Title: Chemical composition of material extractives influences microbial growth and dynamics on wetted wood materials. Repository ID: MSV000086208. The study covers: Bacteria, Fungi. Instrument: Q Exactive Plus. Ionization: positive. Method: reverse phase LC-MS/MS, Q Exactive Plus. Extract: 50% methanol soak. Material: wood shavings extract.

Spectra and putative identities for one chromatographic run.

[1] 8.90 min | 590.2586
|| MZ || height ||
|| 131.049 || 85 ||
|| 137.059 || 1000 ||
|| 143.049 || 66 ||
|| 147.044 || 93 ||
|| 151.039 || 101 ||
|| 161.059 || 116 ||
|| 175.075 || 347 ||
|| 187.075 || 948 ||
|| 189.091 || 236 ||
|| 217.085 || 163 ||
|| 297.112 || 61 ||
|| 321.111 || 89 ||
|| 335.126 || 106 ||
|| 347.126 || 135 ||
Likely formula C30H36O11 ([M+NH4]+, ion C30H40NO11+).
Fragment ions: m/z 131.049 C9H7O+; m/z 137.059 C8H9O2+; m/z 143.049 C10H7O+; m/z 147.044 C9H7O2+; m/z 151.039 C8H7O3+; m/z 161.059 C10H9O2+; m/z 175.075 C11H11O2+; m/z 187.075 C12H11O2+; m/z 189.091 C12H13O2+; m/z 217.085 C13H13O3+; m/z 297.112 C18H17O4+; m/z 321.111 C20H17O4+; m/z 335.126 C21H19O4+

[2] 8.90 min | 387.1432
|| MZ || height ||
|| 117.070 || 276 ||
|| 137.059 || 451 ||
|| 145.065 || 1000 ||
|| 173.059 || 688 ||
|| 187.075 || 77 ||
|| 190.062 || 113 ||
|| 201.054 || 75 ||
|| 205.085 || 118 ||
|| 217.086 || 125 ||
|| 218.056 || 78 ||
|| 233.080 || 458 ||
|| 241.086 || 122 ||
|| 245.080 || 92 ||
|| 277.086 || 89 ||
Ion formula C21H23O7+; adduct and structure open.
Fragment ions: m/z 117.070 C9H9+; m/z 137.059 C8H9O2+; m/z 145.065 C10H9O+; m/z 173.059 C11H9O2+; m/z 187.075 C12H11O2+; m/z 201.054 C12H9O3+ (loss of C9H14O4); m/z 205.085 C12H13O3+ (loss of C9H10O4); m/z 217.086 C13H13O3+ (loss of C8H10O4); m/z 233.080 C13H13O4+ (loss of C8H10O3); m/z 241.086 C15H13O3+ (loss of C6H10O4); m/z 245.080 C14H13O4+ (loss of C7H10O3); m/z 277.086 C18H13O3+ (loss of C3H10O4)

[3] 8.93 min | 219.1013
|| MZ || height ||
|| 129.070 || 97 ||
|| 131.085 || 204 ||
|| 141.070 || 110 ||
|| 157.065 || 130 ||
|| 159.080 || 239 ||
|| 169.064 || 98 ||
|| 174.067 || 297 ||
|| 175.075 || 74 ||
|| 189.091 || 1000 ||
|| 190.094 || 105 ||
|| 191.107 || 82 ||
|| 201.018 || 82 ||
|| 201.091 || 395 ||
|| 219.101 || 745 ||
Ion formula C13H15O3+; adduct and structure open.
Fragment ions: m/z 129.070 C10H9+ (loss of C3H6O3); m/z 131.085 C10H11+ (loss of C3H4O3); m/z 141.070 C11H9+ (loss of C2H6O3); m/z 157.065 C11H9O+ (loss of C2H6O2); m/z 159.080 C11H11O+ (loss of C2H4O2); m/z 169.064 C12H9O+ (loss of CH6O2); m/z 175.075 C11H11O2+ (loss of C2H4O); m/z 189.091 C12H13O2+ (loss of CH2O); m/z 191.107 C12H15O2+ (loss of CO); m/z 201.091 C13H13O2+ (loss of H2O); m/z 219.101 precursor

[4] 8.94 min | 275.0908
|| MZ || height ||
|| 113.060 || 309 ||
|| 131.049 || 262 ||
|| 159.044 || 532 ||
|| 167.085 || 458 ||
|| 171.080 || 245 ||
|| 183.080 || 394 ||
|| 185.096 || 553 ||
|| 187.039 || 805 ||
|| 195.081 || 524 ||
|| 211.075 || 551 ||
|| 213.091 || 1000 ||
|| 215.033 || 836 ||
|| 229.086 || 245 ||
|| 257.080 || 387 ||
Likely formula C15H14O5 ([M+H]+, ion C15H15O5+).
Fragment ions: m/z 113.060 C6H9O2+ (loss of C9H6O3); m/z 131.049 C9H7O+ (loss of C6H8O4); m/z 159.044 C10H7O2+ (loss of C5H8O3); m/z 167.085 C13H11+ (loss of C2H4O5); m/z 171.080 C12H11O+ (loss of C3H4O4); m/z 183.080 C13H11O+ (loss of C2H4O4); m/z 185.096 C13H13O+ (loss of C2H2O4); m/z 187.039 C11H7O3+ (loss of C4H8O2); m/z 195.081 C14H11O+ (loss of CH4O4); m/z 211.075 C14H11O2+ (loss of CH2O2 + H2O); m/z 213.091 C14H13O2+ (loss of CH2O3); m/z 215.033 C12H7O4+ (loss of C3H8O); m/z 229.086 C14H13O3+ (loss of CH2O2); m/z 257.080 C15H13O4+ (loss of H2O)

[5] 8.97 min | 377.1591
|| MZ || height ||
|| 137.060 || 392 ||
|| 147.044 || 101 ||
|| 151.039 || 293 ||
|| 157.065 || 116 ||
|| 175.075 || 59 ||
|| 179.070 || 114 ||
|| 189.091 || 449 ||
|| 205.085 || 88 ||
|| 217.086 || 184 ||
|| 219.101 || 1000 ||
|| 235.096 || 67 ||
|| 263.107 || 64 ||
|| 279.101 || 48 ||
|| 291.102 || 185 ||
Likely formula C20H24O7 ([M+H]+, ion C20H25O7+).
Fragment ions: m/z 137.060 C8H9O2+; m/z 147.044 C9H7O2+; m/z 151.039 C8H7O3+; m/z 157.065 C11H9O+; m/z 175.075 C11H11O2+; m/z 179.070 C10H11O3+ (loss of C10H14O4); m/z 189.091 C12H13O2+ (loss of C8H12O5); m/z 205.085 C12H13O3+ (loss of C8H12O4); m/z 217.086 C13H13O3+ (loss of C7H12O4); m/z 219.101 C13H15O3+ (loss of C7H10O4); m/z 235.096 C13H15O4+ (loss of C7H10O3); m/z 263.107 C18H15O2+ (loss of C2H10O5); m/z 279.101 C18H15O3+ (loss of C2H10O4); m/z 291.102 C19H15O3+ (loss of CH10O4)

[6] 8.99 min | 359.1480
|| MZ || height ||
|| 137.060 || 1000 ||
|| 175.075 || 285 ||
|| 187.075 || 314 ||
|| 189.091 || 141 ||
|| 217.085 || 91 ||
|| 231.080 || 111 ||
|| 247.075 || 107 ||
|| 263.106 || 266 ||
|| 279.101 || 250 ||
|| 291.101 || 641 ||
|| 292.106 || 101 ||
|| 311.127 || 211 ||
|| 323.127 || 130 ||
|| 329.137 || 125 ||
Level 3: C20H22O6 | [M+H]+ | pinoresinol or isomer | COc1cc(C2OCC3C(c4ccc(O)c(OC)c4)OCC23)ccc1O.
Fragment ions: m/z 137.060 C8H9O2+; m/z 175.075 C11H11O2+ (loss of C9H12O4); m/z 187.075 C12H11O2+ (loss of C8H12O4); m/z 189.091 C12H13O2+ (loss of C8H10O4); m/z 217.085 C13H13O3+ (loss of C7H10O3); m/z 231.080 C17H11O+ (loss of C3H12O5); m/z 247.075 C17H11O2+ (loss of C3H12O4); m/z 263.106 C18H15O2+ (loss of C2H8O4); m/z 279.101 C18H15O3+ (loss of C2H8O3); m/z 291.101 C19H15O3+ (loss of CH8O3); m/z 311.127 C19H19O4+ (loss of CH4O2); m/z 323.127 C20H19O4+ (loss of 2 H2O)

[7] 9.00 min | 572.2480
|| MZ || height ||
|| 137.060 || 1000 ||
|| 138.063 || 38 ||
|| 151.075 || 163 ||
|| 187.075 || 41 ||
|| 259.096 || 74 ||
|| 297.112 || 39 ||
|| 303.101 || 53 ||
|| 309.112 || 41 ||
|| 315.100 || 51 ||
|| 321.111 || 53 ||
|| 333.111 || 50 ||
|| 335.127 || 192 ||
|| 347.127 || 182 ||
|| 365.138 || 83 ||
Likely formula C30H34O10 ([M+NH4]+, ion C30H38NO10+).
Fragment ions: m/z 137.060 C8H9O2+; m/z 151.075 C9H11O2+; m/z 187.075 C12H11O2+; m/z 259.096 C15H15O4+; m/z 303.101 C20H15O3+; m/z 309.112 C19H17O4+; m/z 321.111 C20H17O4+; m/z 333.111 C21H17O4+; m/z 335.127 C21H19O4+; m/z 347.127 C22H19O4+; m/z 365.138 C22H21O5+

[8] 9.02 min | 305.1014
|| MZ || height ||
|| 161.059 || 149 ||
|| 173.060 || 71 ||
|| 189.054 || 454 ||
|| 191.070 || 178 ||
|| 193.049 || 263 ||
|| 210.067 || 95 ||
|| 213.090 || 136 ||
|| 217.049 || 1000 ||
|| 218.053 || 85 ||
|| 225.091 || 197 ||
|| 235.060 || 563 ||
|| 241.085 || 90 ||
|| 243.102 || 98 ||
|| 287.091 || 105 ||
Likely formula C16H16O6 ([M+H]+, ion C16H17O6+).
Fragment ions: m/z 161.059 C10H9O2+ (loss of C6H8O4); m/z 173.060 C11H9O2+ (loss of C5H8O4); m/z 189.054 C11H9O3+ (loss of C5H8O3); m/z 191.070 C11H11O3+ (loss of C5H6O3); m/z 193.049 C10H9O4+ (loss of C6H8O2); m/z 213.090 C14H13O2+ (loss of C2H4O4); m/z 217.049 C12H9O4+ (loss of C4H8O2); m/z 225.091 C15H13O2+ (loss of CH4O4); m/z 235.060 C12H11O5+ (loss of C4H6O); m/z 241.085 C15H13O3+ (loss of CH2O2 + H2O); m/z 243.102 C15H15O3+ (loss of CH2O3); m/z 287.091 C16H15O5+ (loss of H2O)

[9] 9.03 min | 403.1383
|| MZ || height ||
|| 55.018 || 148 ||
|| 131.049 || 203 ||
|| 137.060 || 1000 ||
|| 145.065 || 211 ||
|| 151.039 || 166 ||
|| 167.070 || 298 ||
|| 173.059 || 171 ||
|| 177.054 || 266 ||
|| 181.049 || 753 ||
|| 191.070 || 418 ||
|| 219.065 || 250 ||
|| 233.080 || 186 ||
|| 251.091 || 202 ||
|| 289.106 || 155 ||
Likely formula C21H22O8 ([M+H]+, ion C21H23O8+).
Fragment ions: m/z 55.018 C3H3O+; m/z 131.049 C9H7O+; m/z 137.060 C8H9O2+; m/z 145.065 C10H9O+; m/z 151.039 C8H7O3+; m/z 167.070 C9H11O3+; m/z 173.059 C11H9O2+; m/z 177.054 C10H9O3+; m/z 181.049 C9H9O4+; m/z 191.070 C11H11O3+; m/z 219.065 C12H11O4+ (loss of C9H12O4); m/z 233.080 C13H13O4+ (loss of C8H10O4); m/z 251.091 C13H15O5+ (loss of C8H8O3); m/z 289.106 C16H17O5+ (loss of C5H6O3)

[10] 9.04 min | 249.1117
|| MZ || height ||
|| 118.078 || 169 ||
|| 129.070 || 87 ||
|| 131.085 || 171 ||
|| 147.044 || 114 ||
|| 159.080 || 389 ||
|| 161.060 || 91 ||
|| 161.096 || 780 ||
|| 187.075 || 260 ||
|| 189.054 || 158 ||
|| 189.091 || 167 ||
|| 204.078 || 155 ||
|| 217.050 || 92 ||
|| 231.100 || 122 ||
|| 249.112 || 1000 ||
Ion formula C14H17O4+; adduct and structure open.
Fragment ions: m/z 129.070 C10H9+ (loss of C4H8O4); m/z 131.085 C10H11+ (loss of C4H6O4); m/z 147.044 C9H7O2+ (loss of C5H10O2); m/z 159.080 C11H11O+ (loss of C3H6O3); m/z 161.060 C10H9O2+ (loss of C4H8O2); m/z 161.096 C11H13O+ (loss of C3H4O3); m/z 187.075 C12H11O2+ (loss of C2H6O2); m/z 189.054 C11H9O3+ (loss of C3H8O); m/z 189.091 C12H13O2+ (loss of C2H4O2); m/z 231.100 C14H15O3+ (loss of H2O); m/z 249.112 precursor

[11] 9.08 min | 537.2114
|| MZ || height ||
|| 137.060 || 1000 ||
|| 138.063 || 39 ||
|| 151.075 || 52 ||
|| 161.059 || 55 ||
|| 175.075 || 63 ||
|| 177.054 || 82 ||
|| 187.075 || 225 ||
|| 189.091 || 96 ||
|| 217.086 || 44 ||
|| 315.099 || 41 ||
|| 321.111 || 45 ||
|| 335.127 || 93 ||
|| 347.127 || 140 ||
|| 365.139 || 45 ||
Likely formula C30H32O9 ([M+H]+, ion C30H33O9+). Class: 2-arylbenzofuran flavonoids.
Fragment ions: m/z 137.060 C8H9O2+; m/z 151.075 C9H11O2+; m/z 161.059 C10H9O2+; m/z 175.075 C11H11O2+; m/z 177.054 C10H9O3+; m/z 187.075 C12H11O2+; m/z 189.091 C12H13O2+; m/z 217.086 C13H13O3+; m/z 315.099 C21H15O3+; m/z 321.111 C20H17O4+; m/z 335.127 C21H19O4+; m/z 347.127 C22H19O4+ (loss of C8H14O5); m/z 365.139 C22H21O5+ (loss of C8H12O4)

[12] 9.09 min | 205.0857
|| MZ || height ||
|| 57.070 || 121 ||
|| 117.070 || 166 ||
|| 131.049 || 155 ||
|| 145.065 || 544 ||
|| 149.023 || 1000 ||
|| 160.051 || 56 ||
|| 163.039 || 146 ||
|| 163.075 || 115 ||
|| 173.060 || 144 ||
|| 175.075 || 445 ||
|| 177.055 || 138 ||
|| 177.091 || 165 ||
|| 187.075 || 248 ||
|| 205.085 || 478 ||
Ion formula C12H13O3+; adduct and structure open.
Fragment ions: m/z 57.070 C4H9+ (loss of C8H4O3); m/z 117.070 C9H9+ (loss of C3H4O3); m/z 131.049 C9H7O+ (loss of C3H6O2); m/z 145.065 C10H9O+ (loss of C2H4O2); m/z 149.023 C8H5O3+ (loss of C4H8); m/z 163.039 C9H7O3+ (loss of C3H6); m/z 163.075 C10H11O2+ (loss of C2H2O); m/z 173.060 C11H9O2+ (loss of CH4O); m/z 175.075 C11H11O2+ (loss of CH2O); m/z 177.055 C10H9O3+ (loss of C2H4); m/z 177.091 C11H13O2+ (loss of CO); m/z 187.075 C12H11O2+ (loss of H2O); m/z 205.085 precursor

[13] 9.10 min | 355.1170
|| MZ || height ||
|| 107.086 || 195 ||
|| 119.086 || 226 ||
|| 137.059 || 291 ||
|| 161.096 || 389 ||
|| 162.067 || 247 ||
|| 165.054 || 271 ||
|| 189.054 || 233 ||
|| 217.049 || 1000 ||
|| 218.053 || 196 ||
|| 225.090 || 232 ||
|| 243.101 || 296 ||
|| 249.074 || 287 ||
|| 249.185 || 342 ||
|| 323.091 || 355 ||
Likely formula C20H18O6 ([M+H]+, ion C20H19O6+).
Fragment ions: m/z 107.086 C8H11+; m/z 119.086 C9H11+; m/z 137.059 C8H9O2+; m/z 161.096 C11H13O+ (loss of C9H6O5); m/z 165.054 C9H9O3+ (loss of C11H10O3); m/z 189.054 C11H9O3+ (loss of C9H10O3); m/z 217.049 C12H9O4+ (loss of C8H10O2); m/z 225.090 C15H13O2+ (loss of C5H6O4); m/z 243.101 C15H15O3+ (loss of C5H4O3); m/z 249.074 C13H13O5+ (loss of C7H6O); m/z 323.091 C19H15O5+ (loss of CH4O)

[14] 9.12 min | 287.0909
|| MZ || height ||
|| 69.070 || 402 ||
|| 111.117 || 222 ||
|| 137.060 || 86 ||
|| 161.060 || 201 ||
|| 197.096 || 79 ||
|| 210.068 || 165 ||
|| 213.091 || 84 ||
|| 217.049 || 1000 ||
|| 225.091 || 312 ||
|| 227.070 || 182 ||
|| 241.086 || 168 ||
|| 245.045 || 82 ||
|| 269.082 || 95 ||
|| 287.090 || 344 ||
Ion formula C16H15O5+; adduct and structure open.
Fragment ions: m/z 69.070 C5H9+; m/z 137.060 C8H9O2+ (loss of C8H6O3); m/z 161.060 C10H9O2+ (loss of C6H6O3); m/z 197.096 C14H13O+ (loss of C2H2O4); m/z 213.091 C14H13O2+ (loss of C2H2O3); m/z 217.049 C12H9O4+ (loss of C4H6O); m/z 225.091 C15H13O2+ (loss of CH2O3); m/z 227.070 C14H11O3+ (loss of C2H4O2); m/z 241.086 C15H13O3+ (loss of CH2O2); m/z 245.045 C13H9O5+ (loss of C3H6); m/z 269.082 C16H13O4+ (loss of H2O); m/z 287.090 precursor

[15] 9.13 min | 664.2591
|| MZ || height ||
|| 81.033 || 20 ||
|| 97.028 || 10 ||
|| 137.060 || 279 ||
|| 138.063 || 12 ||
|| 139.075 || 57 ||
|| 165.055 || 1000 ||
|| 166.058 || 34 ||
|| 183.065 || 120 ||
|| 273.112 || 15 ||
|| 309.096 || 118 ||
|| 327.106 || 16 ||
No confident match or formula.

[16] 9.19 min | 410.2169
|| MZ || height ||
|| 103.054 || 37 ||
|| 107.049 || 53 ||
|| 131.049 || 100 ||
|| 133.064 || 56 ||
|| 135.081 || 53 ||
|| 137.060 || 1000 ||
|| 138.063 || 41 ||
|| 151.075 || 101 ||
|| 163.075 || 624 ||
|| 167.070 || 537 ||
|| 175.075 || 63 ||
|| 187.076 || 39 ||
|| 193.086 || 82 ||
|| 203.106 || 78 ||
Likely formula C21H28O7 ([M+NH4]+, ion C21H32NO7+).
Structure candidates for C21H28O7 [M+NH4]+, most likely first: COc1cc(CC(CO)C(CO)Cc2cc(OC)c(O)c(OC)c2)ccc1O: 43%; none of these: 57%
Fragment ions: m/z 107.049 C7H7O+; m/z 131.049 C9H7O+; m/z 133.064 C9H9O+; m/z 135.081 C9H11O+; m/z 137.060 C8H9O2+; m/z 151.075 C9H11O2+; m/z 163.075 C10H11O2+; m/z 167.070 C9H11O3+; m/z 175.075 C11H11O2+; m/z 193.086 C11H13O3+; m/z 203.106 C13H15O2+

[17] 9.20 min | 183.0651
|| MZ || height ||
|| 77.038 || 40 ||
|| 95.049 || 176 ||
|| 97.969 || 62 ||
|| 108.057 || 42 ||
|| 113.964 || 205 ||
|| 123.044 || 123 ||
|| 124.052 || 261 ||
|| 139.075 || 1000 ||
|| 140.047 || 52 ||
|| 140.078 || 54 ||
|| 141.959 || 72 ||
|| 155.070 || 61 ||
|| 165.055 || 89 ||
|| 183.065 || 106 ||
Likely formula C9H10O4 ([M+H]+, ion C9H11O4+).
Fragment ions: m/z 77.038 C6H5+ (loss of C3H6O4); m/z 95.049 C6H7O+ (loss of C3H4O3); m/z 123.044 C7H7O2+ (loss of C2H4O2); m/z 139.075 C8H11O2+ (loss of CO2); m/z 155.070 C8H11O3+ (loss of CO); m/z 165.055 C9H9O3+ (loss of H2O); m/z 183.065 precursor

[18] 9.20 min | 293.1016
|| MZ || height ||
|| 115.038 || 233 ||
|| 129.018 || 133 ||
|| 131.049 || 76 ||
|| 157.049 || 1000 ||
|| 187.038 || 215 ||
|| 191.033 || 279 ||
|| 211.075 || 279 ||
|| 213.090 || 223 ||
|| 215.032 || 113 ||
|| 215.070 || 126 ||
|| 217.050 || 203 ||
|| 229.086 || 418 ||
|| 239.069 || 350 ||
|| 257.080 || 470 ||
Likely formula C15H16O6 ([M+H]+, ion C15H17O6+).
Fragment ions: m/z 115.038 C5H7O3+ (loss of C10H10O3); m/z 129.018 C5H5O4+ (loss of C10H12O2); m/z 131.049 C9H7O+ (loss of C6H10O5); m/z 157.049 C7H9O4+ (loss of C8H8O2); m/z 187.038 C11H7O3+ (loss of C4H10O3); m/z 191.033 C10H7O4+ (loss of C5H10O2); m/z 211.075 C14H11O2+ (loss of CH6O4); m/z 213.090 C14H13O2+ (loss of CH4O4); m/z 215.032 C12H7O4+ (loss of C3H10O2); m/z 215.070 C13H11O3+ (loss of C2H6O3); m/z 217.050 C12H9O4+ (loss of C3H8O2); m/z 229.086 C14H13O3+ (loss of CH2O2 + H2O); m/z 239.069 C15H11O3+ (loss of 3 H2O); m/z 257.080 C15H13O4+ (loss of 2 H2O)

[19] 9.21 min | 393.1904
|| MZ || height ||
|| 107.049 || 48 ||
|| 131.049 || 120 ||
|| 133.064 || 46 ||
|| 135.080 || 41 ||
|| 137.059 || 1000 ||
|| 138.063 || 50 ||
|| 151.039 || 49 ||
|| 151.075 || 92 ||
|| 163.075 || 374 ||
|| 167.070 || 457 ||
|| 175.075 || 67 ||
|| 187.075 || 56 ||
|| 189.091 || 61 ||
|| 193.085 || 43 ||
Likely formula C21H28O7 ([M+H]+, ion C21H29O7+).
Structure candidates for C21H28O7 [M+H]+, most likely first: COc1cc(CC(CO)C(CO)Cc2cc(OC)c(O)c(OC)c2)ccc1O: 44%; none of these: 56%
Fragment ions: m/z 107.049 C7H7O+; m/z 131.049 C9H7O+; m/z 133.064 C9H9O+; m/z 135.080 C9H11O+; m/z 137.059 C8H9O2+; m/z 151.039 C8H7O3+; m/z 151.075 C9H11O2+; m/z 163.075 C10H11O2+; m/z 167.070 C9H11O3+; m/z 175.075 C11H11O2+; m/z 187.075 C12H11O2+; m/z 189.091 C12H13O2+; m/z 193.085 C11H13O3+

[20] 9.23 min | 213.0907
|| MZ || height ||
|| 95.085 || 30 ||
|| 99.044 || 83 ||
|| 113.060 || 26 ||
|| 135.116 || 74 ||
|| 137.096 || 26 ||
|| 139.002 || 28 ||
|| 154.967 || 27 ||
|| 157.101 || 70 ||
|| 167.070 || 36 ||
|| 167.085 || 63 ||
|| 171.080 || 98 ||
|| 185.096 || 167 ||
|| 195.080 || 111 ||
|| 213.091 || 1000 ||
Ion formula C14H13O2+; adduct and structure open.
Fragment ions: m/z 99.044 C5H7O2+ (loss of C9H6); m/z 113.060 C6H9O2+ (loss of C8H4); m/z 157.101 C12H13+ (loss of C2O2); m/z 167.085 C13H11+ (loss of CH2O2); m/z 171.080 C12H11O+ (loss of C2H2O); m/z 185.096 C13H13O+ (loss of CO); m/z 195.080 C14H11O+ (loss of H2O); m/z 213.091 precursor

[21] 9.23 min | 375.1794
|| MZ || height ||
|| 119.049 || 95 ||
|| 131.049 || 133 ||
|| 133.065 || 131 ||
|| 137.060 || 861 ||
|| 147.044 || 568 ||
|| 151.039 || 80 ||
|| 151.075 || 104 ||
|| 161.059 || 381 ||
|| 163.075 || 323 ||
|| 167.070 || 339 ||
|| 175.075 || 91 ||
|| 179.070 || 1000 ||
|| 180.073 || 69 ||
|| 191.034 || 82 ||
Ion formula C21H27O6+; adduct and structure open.
Fragment ions: m/z 119.049 C8H7O+; m/z 131.049 C9H7O+; m/z 133.065 C9H9O+; m/z 137.060 C8H9O2+; m/z 147.044 C9H7O2+; m/z 151.039 C8H7O3+; m/z 151.075 C9H11O2+; m/z 161.059 C10H9O2+; m/z 163.075 C10H11O2+; m/z 167.070 C9H11O3+; m/z 175.075 C11H11O2+; m/z 179.070 C10H11O3+ (loss of C11H16O3); m/z 191.034 C10H7O4+ (loss of C11H20O2)

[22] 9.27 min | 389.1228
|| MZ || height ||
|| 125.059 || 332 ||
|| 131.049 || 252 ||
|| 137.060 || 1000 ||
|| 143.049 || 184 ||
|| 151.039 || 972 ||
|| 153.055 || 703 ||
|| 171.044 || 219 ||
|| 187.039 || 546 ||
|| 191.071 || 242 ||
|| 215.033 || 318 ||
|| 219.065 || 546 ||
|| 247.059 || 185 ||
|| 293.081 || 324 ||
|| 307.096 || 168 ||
Tentative composition C20H21O8+.
Fragment ions: m/z 125.059 C7H9O2+; m/z 131.049 C9H7O+; m/z 137.060 C8H9O2+; m/z 143.049 C10H7O+; m/z 151.039 C8H7O3+; m/z 153.055 C8H9O3+; m/z 171.044 C11H7O2+; m/z 187.039 C11H7O3+; m/z 191.071 C11H11O3+ (loss of C9H10O5); m/z 215.033 C12H7O4+ (loss of C8H14O4); m/z 219.065 C12H11O4+ (loss of C8H10O4); m/z 247.059 C13H11O5+ (loss of C7H10O3); m/z 293.081 C18H13O4+ (loss of C2H8O4); m/z 307.096 C19H15O4+ (loss of CH6O4)

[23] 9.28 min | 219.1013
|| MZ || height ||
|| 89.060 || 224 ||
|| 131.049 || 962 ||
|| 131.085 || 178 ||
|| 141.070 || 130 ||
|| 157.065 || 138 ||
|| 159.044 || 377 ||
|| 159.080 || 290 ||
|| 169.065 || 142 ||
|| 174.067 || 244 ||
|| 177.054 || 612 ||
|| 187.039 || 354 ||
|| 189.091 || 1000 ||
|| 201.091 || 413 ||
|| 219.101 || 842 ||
Ion formula C13H15O3+; adduct and structure open.
Fragment ions: m/z 131.049 C9H7O+ (loss of C4H8O2); m/z 131.085 C10H11+ (loss of C3H4O3); m/z 141.070 C11H9+ (loss of C2H6O3); m/z 157.065 C11H9O+ (loss of C2H6O2); m/z 159.044 C10H7O2+ (loss of C3H8O); m/z 159.080 C11H11O+ (loss of C2H4O2); m/z 169.065 C12H9O+ (loss of CH6O2); m/z 177.054 C10H9O3+ (loss of C3H6); m/z 189.091 C12H13O2+ (loss of CH2O); m/z 201.091 C13H13O2+ (loss of H2O); m/z 219.101 precursor

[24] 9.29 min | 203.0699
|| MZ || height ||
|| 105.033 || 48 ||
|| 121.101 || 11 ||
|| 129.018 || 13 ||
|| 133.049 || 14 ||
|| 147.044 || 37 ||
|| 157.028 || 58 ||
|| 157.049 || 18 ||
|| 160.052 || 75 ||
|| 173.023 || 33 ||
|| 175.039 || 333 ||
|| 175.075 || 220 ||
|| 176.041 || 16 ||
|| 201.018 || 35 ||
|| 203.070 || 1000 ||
Ion formula C12H11O3+; adduct and structure open.
Fragment ions: m/z 105.033 C7H5O+ (loss of C5H6O2); m/z 147.044 C9H7O2+ (loss of C3H4O); m/z 175.039 C10H7O3+ (loss of C2H4); m/z 175.075 C11H11O2+ (loss of CO); m/z 203.070 precursor

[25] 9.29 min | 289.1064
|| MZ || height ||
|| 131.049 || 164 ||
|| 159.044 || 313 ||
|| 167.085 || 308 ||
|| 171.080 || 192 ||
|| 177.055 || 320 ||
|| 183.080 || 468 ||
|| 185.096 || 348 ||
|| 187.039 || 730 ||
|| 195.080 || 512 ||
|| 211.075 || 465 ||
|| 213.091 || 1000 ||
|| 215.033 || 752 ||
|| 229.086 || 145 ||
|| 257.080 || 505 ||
Likely formula C16H16O5 ([M+H]+, ion C16H17O5+).
Fragment ions: m/z 131.049 C9H7O+ (loss of C7H10O4); m/z 159.044 C10H7O2+ (loss of C6H10O3); m/z 167.085 C13H11+ (loss of C3H6O5); m/z 171.080 C12H11O+ (loss of C4H6O4); m/z 177.055 C10H9O3+ (loss of C6H8O2); m/z 183.080 C13H11O+ (loss of C3H6O4); m/z 185.096 C13H13O+ (loss of C3H4O4); m/z 187.039 C11H7O3+ (loss of C5H10O2); m/z 195.080 C14H11O+ (loss of C2H6O4); m/z 211.075 C14H11O2+ (loss of C2H6O3); m/z 213.091 C14H13O2+ (loss of C2H4O3); m/z 215.033 C12H7O4+ (loss of C4H10O); m/z 229.086 C14H13O3+ (loss of C2H4O2); m/z 257.080 C15H13O4+ (loss of CH4O)

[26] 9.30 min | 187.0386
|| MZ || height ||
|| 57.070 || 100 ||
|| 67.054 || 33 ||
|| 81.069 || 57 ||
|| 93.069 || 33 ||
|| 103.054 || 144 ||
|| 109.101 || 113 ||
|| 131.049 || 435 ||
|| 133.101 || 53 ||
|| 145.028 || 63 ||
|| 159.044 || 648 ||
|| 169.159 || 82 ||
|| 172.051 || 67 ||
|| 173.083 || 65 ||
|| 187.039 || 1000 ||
Ion formula C11H7O3+; adduct and structure open.
Structure candidates for C11H6O3 [M+H]+, most likely first: Psoralen, O=c1ccc2cc3ccoc3cc2o1: 7%; benzo[7]annulene-5,6,9-trione, O=C1C=CC(=O)c2ccccc2C1=O: 6%; 5,8-dioxonaphthalene-2-carbaldehyde, O=Cc1ccc2c(c1)C(=O)C=CC2=O: 4%; angelicin, O=c1ccc2ccc3occc3c2o1: 4%; 1,4-dioxonaphthalene-2-carbaldehyde, O=CC1=CC(=O)c2ccccc2C1=O: 4%; none of these: 75%
Fragment ions: m/z 103.054 C8H7+ (loss of C3O3); m/z 131.049 C9H7O+ (loss of C2O2); m/z 145.028 C9H5O2+ (loss of C2H2O); m/z 159.044 C10H7O2+ (loss of CO); m/z 187.039 precursor

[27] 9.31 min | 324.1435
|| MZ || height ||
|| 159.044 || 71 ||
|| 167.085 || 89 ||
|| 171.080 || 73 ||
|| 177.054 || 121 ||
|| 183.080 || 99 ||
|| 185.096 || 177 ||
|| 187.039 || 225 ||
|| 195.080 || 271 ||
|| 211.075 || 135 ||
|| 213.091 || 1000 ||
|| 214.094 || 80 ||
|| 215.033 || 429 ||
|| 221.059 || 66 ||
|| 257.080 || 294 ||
Likely formula C16H18O6 ([M+NH4]+, ion C16H22NO6+).
Fragment ions: m/z 159.044 C10H7O2+ (loss of C6H15NO4); m/z 167.085 C13H11+ (loss of C3H11NO6); m/z 171.080 C12H11O+ (loss of C4H11NO5); m/z 177.054 C10H9O3+ (loss of C6H13NO3); m/z 183.080 C13H11O+ (loss of C3H11NO5); m/z 185.096 C13H13O+ (loss of C3H9NO5); m/z 195.080 C14H11O+ (loss of C2H11NO5); m/z 211.075 C14H11O2+ (loss of C2H11NO4); m/z 213.091 C14H13O2+ (loss of C2H9NO4); m/z 221.059 C15H9O2+ (loss of CH13NO4); m/z 257.080 C15H13O4+ (loss of CH9NO2)

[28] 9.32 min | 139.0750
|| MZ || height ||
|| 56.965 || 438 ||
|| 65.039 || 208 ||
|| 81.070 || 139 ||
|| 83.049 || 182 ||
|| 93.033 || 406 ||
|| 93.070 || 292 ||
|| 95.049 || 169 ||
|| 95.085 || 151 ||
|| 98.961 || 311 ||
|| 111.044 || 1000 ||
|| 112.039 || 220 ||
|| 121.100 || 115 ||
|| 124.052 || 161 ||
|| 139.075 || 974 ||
Likely formula C8H10O2 ([M+H]+, ion C8H11O2+).
Fragment ions: m/z 65.039 C5H5+ (loss of C3H6O2); m/z 81.070 C6H9+ (loss of C2H2O2); m/z 83.049 C5H7O+ (loss of C3H4O); m/z 93.033 C6H5O+ (loss of C2H6O); m/z 93.070 C7H9+ (loss of CH2O2); m/z 95.049 C6H7O+ (loss of C2H4O); m/z 95.085 C7H11+ (loss of CO2); m/z 111.044 C6H7O2+ (loss of C2H4); m/z 139.075 precursor

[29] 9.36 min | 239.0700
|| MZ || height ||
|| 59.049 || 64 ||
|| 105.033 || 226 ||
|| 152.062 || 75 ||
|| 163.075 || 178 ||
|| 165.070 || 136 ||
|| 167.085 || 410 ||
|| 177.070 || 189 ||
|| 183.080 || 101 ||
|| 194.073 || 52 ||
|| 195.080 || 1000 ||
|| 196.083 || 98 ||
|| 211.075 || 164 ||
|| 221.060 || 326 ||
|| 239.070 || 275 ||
Likely formula C15H10O3 ([M+H]+, ion C15H11O3+).
Fragment ions: m/z 105.033 C7H5O+ (loss of C8H6O2); m/z 165.070 C13H9+ (loss of C2H2O3); m/z 167.085 C13H11+ (loss of C2O3); m/z 177.070 C14H9+ (loss of CH2O3); m/z 183.080 C13H11O+ (loss of C2O2); m/z 195.080 C14H11O+ (loss of CO2); m/z 211.075 C14H11O2+ (loss of CO); m/z 221.060 C15H9O2+ (loss of H2O); m/z 239.070 precursor

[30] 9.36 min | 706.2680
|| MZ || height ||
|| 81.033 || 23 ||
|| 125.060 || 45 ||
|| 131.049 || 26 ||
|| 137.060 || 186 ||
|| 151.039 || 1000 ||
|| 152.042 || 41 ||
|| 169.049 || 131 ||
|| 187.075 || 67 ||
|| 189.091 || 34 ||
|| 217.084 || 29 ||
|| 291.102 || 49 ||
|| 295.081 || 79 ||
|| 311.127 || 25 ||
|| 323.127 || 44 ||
Likely formula C34H40O15 ([M+NH4]+, ion C34H44NO15+). Class: Lignan glycosides.
Structure candidates for C34H40O15 [M+NH4]+, most likely first: COc1cc(C(=O)OCC2OC(Oc3ccc(C4OCC(C(O)c5ccc(O)c(OC)c5)C4CO)cc3OC)C(O)C(O)C2O)ccc1O (in silico): 9%; COc1cc(C(=O)OCC2OC(Oc3ccc(C(O)C4COC(c5ccc(O)c(OC)c5)C4CO)cc3OC)C(O)C(O)C2O)ccc1O (in silico): 7%; none of these: 84%
Fragment ions: m/z 125.060 C7H9O2+; m/z 137.060 C8H9O2+; m/z 151.039 C8H7O3+; m/z 169.049 C8H9O4+; m/z 187.075 C12H11O2+; m/z 291.102 C19H15O3+; m/z 295.081 C14H15O7+; m/z 323.127 C20H19O4+
